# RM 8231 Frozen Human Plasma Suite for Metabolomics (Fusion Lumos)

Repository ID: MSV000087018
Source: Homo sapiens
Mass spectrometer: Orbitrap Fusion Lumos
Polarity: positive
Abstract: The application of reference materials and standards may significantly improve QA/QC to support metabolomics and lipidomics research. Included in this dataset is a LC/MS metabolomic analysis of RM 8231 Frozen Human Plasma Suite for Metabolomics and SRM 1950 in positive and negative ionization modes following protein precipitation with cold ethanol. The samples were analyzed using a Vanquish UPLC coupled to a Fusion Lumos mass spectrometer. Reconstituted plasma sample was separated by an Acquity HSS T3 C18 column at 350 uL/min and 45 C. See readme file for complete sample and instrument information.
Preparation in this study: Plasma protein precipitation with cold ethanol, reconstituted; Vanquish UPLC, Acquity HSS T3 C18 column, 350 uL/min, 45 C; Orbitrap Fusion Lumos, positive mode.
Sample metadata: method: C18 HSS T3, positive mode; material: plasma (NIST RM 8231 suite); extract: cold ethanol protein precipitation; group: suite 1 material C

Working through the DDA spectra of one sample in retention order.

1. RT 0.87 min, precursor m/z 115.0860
Major [above 40% of base peak]: [70.0646 [C4H8N+]]
Moderate [10-40%]: [89.0379 / 69.0329 [C4H5O+] / 59.0487 [C3H7O+] / 55.0175 [C3H3O+]]
Minor [below 10%]: [115.0857 [C5H11N2O+ precursor] / 87.0434 / 69.0694]
Result: Likely formula C5H10N2O ([M+H]+, ion C5H11N2O+). Likely class: Carboxylic acids and derivatives. Confidence 0.85.
Ranked candidates: 3-aminopiperidin-2-one, NC1CCCNC1=O as [M+H]+ 37%; prolinamide, NC(=O)C1CCCN1 as [M+H]+ 6%; Ornithine, NCCCC(N)C(=O)O as [M+H-H2O]+ 5%; none of these 52%

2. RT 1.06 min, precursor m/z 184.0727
Major [above 40% of base peak]: [184.0724 [C7H15KNO2+ precursor] / 124.9990 [C4H6KO2+] / 86.0957 [C5H12N+]]
Moderate [10-40%]: [98.9834 [C2H4KO2+] / 71.0723 / 60.0803 [C3H10N+]]
Minor [below 10%]: [125.0201 / 104.1062 [C5H14NO+]]
Result: Composition C7H15KNO2+; not identified further. This ion alone may not settle the call. Confidence 0.98.

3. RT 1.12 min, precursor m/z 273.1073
Major [above 40% of base peak]: [208.0596 [C10H10NO4+] / 130.0490 [C5H8NO3+] / 97.0277 [C5H5O2+] / 84.0438 [C4H6NO+] / 81.0328 [C5H5O+]]
Moderate [10-40%]: [192.0648 [C10H10NO3+] / 164.0697 [C9H10NO2+] / 162.0541 [C9H8NO2+] / 134.0593 [C8H8NO+] / 128.0701 [C6H10NO2+] / 128.0333 [C5H6NO3+] / 127.0381 [C6H7O3+] / 111.0435 [C6H7O2+] / 102.0543 [C4H8NO2+] / 96.0437 [C5H6NO+] / 86.0594 [C4H8NO+] / 85.0277 [C4H5O2+] / 83.0485 [C5H7O+] / 69.0330 [C4H5O+]]
Minor [below 10%]: [157.0602 [C6H9N2O3+] / 136.0752 [C8H10NO+] / 114.0541 [C5H8NO2+]]
Result: Composition C11H17N2O6+; not identified further. Likely class: Carboxylic acids and derivatives. Confidence 0.99.

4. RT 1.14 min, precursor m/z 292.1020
Major [above 40% of base peak]: [130.0490 [C5H8NO3+] / 114.0542 [C5H8NO2+] / 97.0276 [C5H5O2+] / 84.0437 [C4H6NO+]]
Moderate [10-40%]: [274.0911 [C11H16NO7+] / 246.0962 [C10H16NO6+] / 226.0701 [C10H12NO5+] / 208.0592 [C10H10NO4+] / 180.0647 [C9H10NO3+] / 161.0674 / 160.0593 [C6H10NO4+] / 148.0596 [C5H10NO4+] / 142.0488 [C6H8NO3+] / 127.0379 [C6H7O3+] / 126.0542 [C6H8NO2+] / 112.0386 [C5H6NO2+] / 102.0542 [C4H8NO2+] / 96.0435 [C5H6NO+] / 87.0308 / 85.0277 [C4H5O2+] / 81.0329 [C5H5O+] / 69.0329 [C4H5O+]]
Result: Composition C11H18NO8+; not identified further. Confidence 1.00.

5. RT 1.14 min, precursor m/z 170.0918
Major [above 40% of base peak]: [170.0951 / 124.0861 [C6H10N3+]]
Moderate [10-40%]: [109.0753 [C6H9N2+] / 97.0753 [C5H9N2+] / 96.0675 / 93.0566 / 92.0488 / 83.0598 [C4H7N2+] / 56.9644]
Minor [below 10%]: [68.0490 [C4H6N+] / 56.0491 [C3H6N+]]
Result: Formula C7H11N3O2, ion [M+H]+. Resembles 3-methylhistidine (Cn1cncc1CC(N)C(=O)O) but not peak for peak; possibly an isomer. Alternative with the same formula: alpha-Methylhistidine (CC(N)(Cc1c[nH]cn1)C(=O)O).

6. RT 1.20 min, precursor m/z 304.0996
Major [above 40% of base peak]: [184.0570 [C6H11NNaO4+] / 143.0307 [C4H8NaO4+]]
Moderate [10-40%]: [304.0992 [C10H19NNaO8+ precursor] / 260.1090 [C9H19NNaO6+] / 140.0308 [C4H7NNaO3+]]
Minor [below 10%]: [260.0748 / 232.0482 / 224.0890 / 214.0354 / 175.1189 / 142.0468 [C4H9NNaO3+] / 82.9444 / 80.9469]
Result: Likely formula C10H19NO8 ([M+Na]+, ion C10H19NNaO8+). Confidence 0.98.
Ranked candidates for C10H19NO8 [M+Na]+: CC(O)C(NC(C=O)C(O)C(O)C(O)CO)C(=O)O (in silico) 21%; none of these 79%

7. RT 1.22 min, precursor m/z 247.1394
Major [above 40% of base peak]: [205.0545 / 121.1003 / 119.0180 / 90.0543 [C3H8NO2+] / 70.0646 [C4H8N+]]
Moderate [10-40%]: [247.1387 [C9H19N4O4+ precursor] / 223.0650 / 161.0287 / 157.0597 [C6H9N2O3+] / 143.0181 / 135.1162 / 130.1077 / 116.0697 [C5H10NO2+] / 111.0545 [C5H7N2O+] / 107.0847 / 101.0076 / 97.0276 [C5H5O2+] / 95.0849 [C7H11+] / 93.0692 [C7H9+] / 81.0692 [C6H9+] / 79.0536 [C6H7+] / 67.0537 [C5H7+]]
Result: Composition C9H19N4O4+; not identified further. This ion alone may not settle the call. Confidence 0.91.

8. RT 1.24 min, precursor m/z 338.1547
Major [above 40% of base peak]: [159.0754 [C6H11N2O3+] / 114.0542 [C5H8NO2+] / 113.0702 [C5H9N2O+] / 70.0646 [C4H8N+]]
Moderate [10-40%]: [285.1082 / 267.0968 / 237.0863 / 201.0860 [C8H13N2O4+] / 176.1022 [C6H14N3O3+] / 155.0807 [C7H11N2O2+] / 125.0703 [C6H9N2O+] / 95.0849 [C7H11+] / 85.0278 [C4H5O2+] / 83.0849 [C6H11+] / 81.0695 [C6H9+] / 69.0696 [C5H9+] / 57.0694 [C4H9+]]
Minor [below 10%]: [128.0699 [C6H10NO2+] / 115.0866 [C5H11N2O+] / 97.1004 [C7H13+] / 82.0642 [C5H8N+] / 80.9471]
Result: Likely formula C12H23N3O8 ([M+H]+, ion C12H24N3O8+). Likely class: Carboxylic acids and derivatives. Confidence 0.96.
Ranked candidates for C12H23N3O8 [M+H]+: NC(=O)NCCCC(NC1OC(CO)C(O)C(O)C1O)C(=O)O 41%; NC(=O)NCCCC(NC1(CO)OC(CO)C(O)C1O)C(=O)O 5%; NC(=O)NCCCC(NCC1(O)OC(CO)C(O)C1O)C(=O)O (in silico) 3%; none of these 51%

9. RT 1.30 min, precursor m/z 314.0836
Major [above 40% of base peak]: [314.0837 [C11H17NNaO8+ precursor] / 71.0850 [C5H11+] / 57.0695 [C4H9+]]
Moderate [10-40%]: [296.0730 / 226.0671 [C8H13NNaO5+] / 96.0882 / 95.0848 [C7H11+] / 85.1006 [C6H13+] / 83.0848 [C6H11+] / 81.0693 [C6H9+] / 72.0882 / 69.0695 [C5H9+] / 67.0539 [C5H7+] / 58.0728 / 57.0331 [C3H5O+] / 55.0539 [C4H7+]]
Minor [below 10%]: [252.0830 [C10H15NNaO5+] / 109.1004 [C8H13+] / 97.1008 [C7H13+] / 86.1039 / 82.0725 / 57.9101]
Result: Composition C11H17NNaO8+; not identified further. This ion alone may not settle the call. Confidence 0.94.

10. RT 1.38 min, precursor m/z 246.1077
Major [above 40% of base peak]: [114.0654 [C4H8N3O+]]
Moderate [10-40%]: [84.0801 [C5H10N+]]
Minor [below 10%]: [246.1065 [C9H16N3O5+ precursor] / 228.1218 / 156.1010 [C8H14NO2+]]
Result: Likely formula C9H15N3O5 ([M+H]+, ion C9H16N3O5+). Confidence 0.88.

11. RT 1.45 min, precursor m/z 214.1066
Major [above 40% of base peak]: [74.0594 [C3H8NO+]]
Moderate [10-40%]: [198.1116 / 170.0918 / 130.0166 / 126.0904 [C7H12NO+] / 115.0495 / 87.0546 / 56.0491 [C3H6N+]]
Minor [below 10%]: [198.0865 / 188.1024 / 162.0237 / 148.0270 / 140.0809 / 127.0492 / 109.0392 / 90.0542 [C3H8NO2+] / 84.0801 [C5H10N+] / 81.0330 [C5H5O+] / 72.0437 [C3H6NO+] / 71.0485 [C4H7O+] / 70.0645 [C4H8N+] / 56.9643]
Result: Composition C10H16NO4+; not identified further. Confidence 0.93.

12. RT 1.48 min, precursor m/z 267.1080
Major [above 40% of base peak]: [110.0705 [C5H8N3+] / 98.9746 / 95.0848 [C7H11+] / 81.0692 [C6H9+] / 71.0849 [C5H11+] / 69.0694 [C5H9+] / 67.0537 [C5H7+] / 57.0695 [C4H9+] / 55.0538 [C4H7+]]
Moderate [10-40%]: [249.0948 / 240.9461 / 221.1023 [C10H13N4O2+] / 176.9882 / 176.0809 [C9H10N3O+] / 156.0764 [C6H10N3O2+] / 116.9850 / 109.1002 [C8H13+] / 97.1006 [C7H13+] / 85.1006 / 84.0438 [C4H6NO+] / 83.0852 [C6H11+] / 79.0534 [C6H7+]]
Result: Likely formula C11H14N4O4 ([M+H]+, ion C11H15N4O4+). Likely class: Carboxylic acids and derivatives. Confidence 0.73.
Ranked candidates for C11H14N4O4 [M+H]+: O=C1CCC(C(=O)NC(Cc2cnc[nH]2)C(=O)O)N1 10%; none of these 90%

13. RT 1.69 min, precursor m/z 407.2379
Major [above 40% of base peak]: [204.1220 [C9H18NO4+]]
Moderate [10-40%]: [93.0358 / 85.0276 [C4H5O2+] / 75.0254]
Minor [below 10%]: [245.0800 / 163.1496 / 145.0484 [C6H9O4+] / 124.8756 / 60.0805 [C3H10N+]]
Result: Composition C18H35N2O8+; not identified further. Confidence 0.98.

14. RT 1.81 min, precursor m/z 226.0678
Major [above 40% of base peak]: [112.0496]
Moderate [10-40%]: [190.0598 / 84.9589]
Minor [below 10%]: [226.0679 [C8H13NNaO5+ precursor] / 210.0103 / 147.0542 / 134.0953 / 57.0696 [C4H9+] / 56.9644]
Result: Composition C8H13NNaO5+; not identified further. This ion alone may not settle the call. Confidence 0.93.

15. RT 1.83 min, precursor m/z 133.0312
Major [above 40% of base peak]: [87.0257 [C4H7S+] / 61.0102 [C2H5S+]]
Moderate [10-40%]: [133.0312 [C5H9O2S+ precursor] / 58.9946 [C2H3S+] / 53.0383 [C4H5+]]
Minor [below 10%]: [85.0279 [C4H5O2+] / 85.0101 [C4H5S+] / 77.0051 [C2H5OS+] / 74.9894 [C2H3OS+] / 72.0024 / 57.0332 [C3H5O+]]
Result: Composition C5H9O2S+; not identified further. Likely class: Lactones. Confidence 1.00.

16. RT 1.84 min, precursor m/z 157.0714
Major [above 40% of base peak]: [157.0711 [C5H9N4O2+ precursor] / 72.0550]
Moderate [10-40%]: [142.0767 / 130.9811 / 129.0761 [C4H9N4O+] / 128.0611 / 102.0653 [C3H8N3O+] / 70.0395 / 69.0692 / 56.9643 / 55.0539 / 55.0175 [C3H3O+]]
Minor [below 10%]: [141.0696 / 129.0676 / 128.9852 / 126.0294 [C4H4N3O2+] / 116.9650 / 111.0433 / 98.0343 [C3H4N3O+] / 83.0484 / 69.0442 [C3H5N2+] / 55.0287 [C2H3N2+]]
Result: Likely formula C5H8N4O2 ([M+H]+, ion C5H9N4O2+). Confidence 0.99.
Ranked candidates for C5H8N4O2 [M+H]+: 5,6-diamino-3-methyl-1H-pyrimidine-2,4-dione, Cn1c(=O)[nH]c(N)c(N)c1=O 14%; none of these 86%

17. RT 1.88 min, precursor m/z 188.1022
Major [above 40% of base peak]: [84.0801 [C5H10N+]]
Moderate [10-40%]: [142.0855 / 85.0641 [C5H9O+] / 74.0232 [C2H4NO2+] / 70.0646 [C4H8N+] / 67.0537 [C5H7+] / 60.0552 / 57.0695 [C4H9+] / 56.0491 [C3H6N+]]
Minor [below 10%]: [170.0810 / 160.0959 / 160.0745 / 128.0697 [C6H10NO2+] / 116.0702 [C5H10NO2+] / 100.0747 [C5H10NO+] / 86.0596 [C4H8NO+] / 84.0440 [C4H6NO+] / 82.0644 [C5H8N+] / 58.0647 [C3H8N+] / 57.0331 [C3H5O+] / 56.9644 / 55.0539 [C4H7+]]
Result: Composition C7H14N3O3+; not identified further. Confidence 0.95.

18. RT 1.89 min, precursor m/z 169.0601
Major [above 40% of base peak]: [152.0090 / 141.0407 [C6H7NO3+•] / 126.0298 [C6H6O3+•] / 70.0399]
Moderate [10-40%]: [124.0142 [C6H4O3+•] / 98.0348 / 96.0192 [C5H4O2+•] / 69.0084 [C2HN2O+] / 55.0291 [C2H3N2+]]
Minor [below 10%]: [151.0252]
Result: Likely formula C7H8N2O3 ([M+H]+, ion C7H9N2O3+). Confidence 0.93.

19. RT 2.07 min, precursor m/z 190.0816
Major [above 40% of base peak]: [130.0489 [C5H8NO3+] / 84.0436 [C4H6NO+] / 61.0391]
Moderate [10-40%]: [58.0646 [C3H8N+] / 56.9642]
Minor [below 10%]: [190.0853 / 162.0042 / 161.0453 / 158.0114 / 143.9940 / 143.0356 / 140.0010 / 60.9573 / 56.0492 [C3H6N+] / 55.9341]
Result: Likely formula C6H11N3O4 ([M+H]+, ion C6H12N3O4+). Likely class: Carboxylic acids and derivatives. Confidence 0.95.
Ranked candidates for C6H11N3O4 [M+H]+: 2-amino-5-(carbamoylamino)-5-oxopentanoic acid, NC(=O)NC(=O)CCC(N)C(=O)O 48%; 5-amino-2-(carbamoylamino)-5-oxopentanoic acid, NC(=O)CCC(NC(N)=O)C(=O)O 5%; none of these 47%

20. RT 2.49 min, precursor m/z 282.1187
Major [above 40% of base peak]: [150.0769 [C6H8N5+]]
Moderate [10-40%]: [134.0960 [C9H12N+]]
Minor [below 10%]: [267.9987]
Result: Composition C11H16N5O4+; not identified further. Likely class: Purine nucleosides. Confidence 0.98.

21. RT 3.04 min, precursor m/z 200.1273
Major [above 40% of base peak]: [200.1273 [C10H18NO3+ precursor] / 140.1062 [C8H14NO+]]
Moderate [10-40%]: [182.1166 [C10H16NO2+] / 95.0484 [C6H7O+] / 67.0537 [C5H7+]]
Minor [below 10%]: [154.0859 / 136.1112 / 126.0909 [C7H12NO+] / 123.0133 / 113.0589 [C6H9O2+] / 112.0749 [C6H10NO+] / 105.0025 / 88.0749 [C4H10NO+] / 86.0959 / 84.0801 [C5H10N+] / 81.0327 [C5H5O+] / 71.0485 [C4H7O+] / 70.0645 [C4H8N+] / 69.0693 [C5H9+] / 55.0538 [C4H7+]]
Result: Level 3: related to the [M+H]+ ion of 1-(morpholin-4-yl)cyclobutane-1-carboxylic acid, O=C(O)C1(N2CCOCC2)CCC1, with +CH2 (+14.0157 Da). (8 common, 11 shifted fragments) Formula C10H17NO3, [M+H]+. Treat the relationship as a lead only.

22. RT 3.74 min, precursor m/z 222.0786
Major [above 40% of base peak]: [145.0487 [C6H9O4+] / 85.0277 [C4H5O2+]]
Moderate [10-40%]: [99.0433 [C5H7O2+]]
Minor [below 10%]: [205.0516 [C8H13O4S+] / 127.0383 [C6H7O3+] / 84.9591 / 57.0331 [C3H5O+] / 56.9644]
Result: Composition C8H16NO4S+; not identified further. Confidence 0.97.

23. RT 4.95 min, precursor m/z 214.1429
Major [above 40% of base peak]: [214.1429 [C11H20NO3+ precursor] / 154.1218 [C9H16NO+]]
Moderate [10-40%]: [196.1322 [C11H18NO2+] / 176.9373 / 112.0750 [C6H10NO+] / 95.0483 [C6H7O+] / 84.9591 / 82.0645 [C5H8N+] / 81.0329 [C5H5O+] / 71.0486 [C4H7O+] / 70.0648 [C4H8N+] / 67.0537 [C5H7+] / 56.9644]
Minor [below 10%]: [196.0960 / 169.9317 / 158.9270 / 154.0859 [C8H12NO2+] / 150.1019 [C10H14O+•] / 128.0697 [C6H10NO2+] / 98.0591 [C5H8NO+] / 83.0485 [C5H7O+] / 57.0696 [C4H9+]]
Result: Composition C11H20NO3+; not identified further. Confidence 0.97.

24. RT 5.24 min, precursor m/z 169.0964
Major [above 40% of base peak]: [70.0646 [C4H8N+]]
Moderate [10-40%]: [169.0966 [C8H13N2O2+ precursor] / 72.0438 [C3H6NO+]]
Minor [below 10%]: [96.0801 [C6H10N+]]
Result: Composition C8H13N2O2+; not identified further. Likely class: Carboxylic acids and derivatives. Confidence 1.00.

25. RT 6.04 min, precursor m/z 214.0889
Major [above 40% of base peak]: [151.0986 [C9H13NO+•] / 136.0751 [C8H10NO+]]
Moderate [10-40%]: [121.0880 [C8H11N+•]]
Minor [below 10%]: [150.0907 [C9H12NO+] / 122.0959 [C8H12N+]]
Result: Likely formula C10H15NO2S ([M+H]+, ion C10H16NO2S+). Likely class: Pyridines and derivatives. Confidence 0.97.
Ranked candidates for C10H15NO2S [M+H]+: 4-methoxy-3,5-dimethyl-2-(methylsulfinylmethyl)pyridine, COc1c(C)cnc(CS(C)=O)c1C 45%; none of these 55%
